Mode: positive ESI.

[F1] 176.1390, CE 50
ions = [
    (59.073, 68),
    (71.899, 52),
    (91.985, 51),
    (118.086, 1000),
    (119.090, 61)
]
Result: Ion formula C7H18N3O2+; adduct and structure open. (p = 0.97). Retention 6.2 min.

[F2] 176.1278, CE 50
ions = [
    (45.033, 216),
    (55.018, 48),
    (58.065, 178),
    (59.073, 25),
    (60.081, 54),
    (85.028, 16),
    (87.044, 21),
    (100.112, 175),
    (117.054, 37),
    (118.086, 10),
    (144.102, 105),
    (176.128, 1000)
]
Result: Ion formula C8H18NO3+; adduct and structure open. (p = 0.99). Retention 6.3 min.

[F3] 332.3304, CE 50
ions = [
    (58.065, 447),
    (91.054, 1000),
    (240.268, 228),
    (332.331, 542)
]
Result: Benzyl-dimethyl-tetradecylammonium, CCCCCCCCCCCCCC[N+](C)(C)Cc1ccccc1 or a close isomer (C23H42N, [M]+). Likely class: Benzene and substituted derivatives. (p = 0.96). Retention 6.2 min.
Possible structures for C23H42N [M]+ (probability): Benzyl-dimethyl-tetradecylammonium, CCCCCCCCCCCCCC[N+](C)(C)Cc1ccccc1 (96%) | something else (4%)

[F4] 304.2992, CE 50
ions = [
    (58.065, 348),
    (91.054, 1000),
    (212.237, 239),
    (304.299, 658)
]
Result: Ion formula C21H38N+; adduct and structure open. Likely class: Benzene and substituted derivatives. (p = 1.00). Retention 6.2 min.

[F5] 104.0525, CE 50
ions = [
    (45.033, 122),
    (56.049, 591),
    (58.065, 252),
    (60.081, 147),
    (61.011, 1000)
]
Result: Ion formula C4H10NS+; adduct and structure open. Possibly formed in the source. (p = 1.00). Retention 6.2 min.

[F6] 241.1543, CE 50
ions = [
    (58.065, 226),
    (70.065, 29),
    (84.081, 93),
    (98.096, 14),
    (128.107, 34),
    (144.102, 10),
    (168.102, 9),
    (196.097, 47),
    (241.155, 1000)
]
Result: Ion formula C12H21N2O3+; adduct and structure open. Likely class: Carboxylic acids and derivatives. (p = 1.00). Retention 6.3 min.
Possible structures (probability): N,N-dimethyl-prolyl-proline, C[N+]1(C)CCCC1C(=O)N1CCCC1C(=O)O as [M]+ (30%) | CN(C)CCC=CC(=O)N1CCCC1C(=O)O as [M+H]+ (in silico) (3%) | something else (67%)

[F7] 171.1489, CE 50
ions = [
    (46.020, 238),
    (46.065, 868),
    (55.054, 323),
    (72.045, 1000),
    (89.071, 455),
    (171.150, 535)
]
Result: Likely formula C9H18N2O ([M+H]+, ion C9H19N2O+). Likely class: Organic carbonic acids and derivatives. (p = 0.99). Retention 6.2 min.
Possible structures for C9H18N2O [M+H]+ (probability): 3-Cyclohexyl-1,1-dimethylurea, CN(C)C(=O)NC1CCCCC1 (31%) | something else (69%)

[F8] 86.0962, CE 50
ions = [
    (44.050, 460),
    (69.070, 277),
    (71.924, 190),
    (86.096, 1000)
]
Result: Ion formula C5H12N+; adduct and structure open. Possibly formed in the source. (p = 1.00). Retention 6.3 min.

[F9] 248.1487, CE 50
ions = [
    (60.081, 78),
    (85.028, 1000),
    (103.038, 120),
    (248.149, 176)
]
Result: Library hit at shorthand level: CAR 4:0;O | C11H21NO5 | [M+H]+. Only the carbons, unsaturation and extra oxygens of the chain are known. Class: acylcarnitine. Retention 6.2 min.

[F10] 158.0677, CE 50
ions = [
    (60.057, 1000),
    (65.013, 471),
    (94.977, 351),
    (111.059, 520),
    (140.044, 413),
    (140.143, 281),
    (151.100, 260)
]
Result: Unknown. Retention 6.3 min.

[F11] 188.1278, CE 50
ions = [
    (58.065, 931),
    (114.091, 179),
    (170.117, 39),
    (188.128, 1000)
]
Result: Ion formula C9H18NO3+; adduct and structure open. (p = 0.99). Retention 6.2 min.

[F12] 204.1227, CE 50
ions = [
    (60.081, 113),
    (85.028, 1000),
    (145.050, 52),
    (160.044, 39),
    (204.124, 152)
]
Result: Ion formula C9H18NO4+; adduct and structure open. (p = 1.00). Retention 6.3 min.

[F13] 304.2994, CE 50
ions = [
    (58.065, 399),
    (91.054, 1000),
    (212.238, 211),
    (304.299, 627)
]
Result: Benzododecinium, CCCCCCCCCCCC[N+](C)(C)Cc1ccccc1 or a close isomer (C21H38N, [M]+). Likely class: Benzene and substituted derivatives. (p = 0.97). Retention 6.2 min.
Possible structures for C21H38N [M]+ (probability): Benzododecinium, CCCCCCCCCCCC[N+](C)(C)Cc1ccccc1 (97%) | something else (3%)

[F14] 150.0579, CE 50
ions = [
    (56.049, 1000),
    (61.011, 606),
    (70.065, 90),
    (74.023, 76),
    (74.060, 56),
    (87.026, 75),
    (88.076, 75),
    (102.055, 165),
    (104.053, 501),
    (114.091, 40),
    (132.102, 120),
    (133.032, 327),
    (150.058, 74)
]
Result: [M+H]+ of Methionine (C5H11NO2S); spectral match. CSCCC(N)C(=O)O. Retention 6.2 min.

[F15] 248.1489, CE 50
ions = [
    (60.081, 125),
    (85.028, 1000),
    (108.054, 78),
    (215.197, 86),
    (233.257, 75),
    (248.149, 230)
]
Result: Lipid: CAR 4:0;O (C11H21NO5, [M+H]+). Retention 6.2 min.

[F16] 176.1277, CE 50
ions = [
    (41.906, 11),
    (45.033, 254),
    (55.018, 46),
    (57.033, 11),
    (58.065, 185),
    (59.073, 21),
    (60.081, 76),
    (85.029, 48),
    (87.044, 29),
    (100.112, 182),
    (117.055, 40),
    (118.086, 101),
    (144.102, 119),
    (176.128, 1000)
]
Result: Ion formula C8H18NO3+; adduct and structure open. (p = 0.99). Retention 6.2 min.

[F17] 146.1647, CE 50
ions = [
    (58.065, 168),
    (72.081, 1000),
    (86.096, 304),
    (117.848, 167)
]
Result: Likely formula C7H19N3 ([M+H]+, ion C7H20N3+). Likely class: Organonitrogen compounds. (p = 0.97). Retention 6.2 min.
Possible structures for C7H19N3 [M+H]+ (probability): spermidine, NCCCCNCCCN (30%) | something else (70%)

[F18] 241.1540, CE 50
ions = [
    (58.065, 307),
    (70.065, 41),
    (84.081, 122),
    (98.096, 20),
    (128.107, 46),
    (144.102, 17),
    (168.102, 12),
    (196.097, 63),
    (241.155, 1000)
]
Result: Ion formula C12H21N2O3+; adduct and structure open. Likely class: Carboxylic acids and derivatives. (p = 1.00). Retention 6.2 min.
Possible structures (probability): N,N-dimethyl-prolyl-proline, C[N+]1(C)CCCC1C(=O)N1CCCC1C(=O)O as [M]+ (30%) | CN(C)CCC=CC(=O)N1CCCC1C(=O)O as [M+H]+ (in silico) (3%) | something else (67%)

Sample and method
MS platform: Thermo Orbitrap Exploris 240
Run type: pooled QC
Sample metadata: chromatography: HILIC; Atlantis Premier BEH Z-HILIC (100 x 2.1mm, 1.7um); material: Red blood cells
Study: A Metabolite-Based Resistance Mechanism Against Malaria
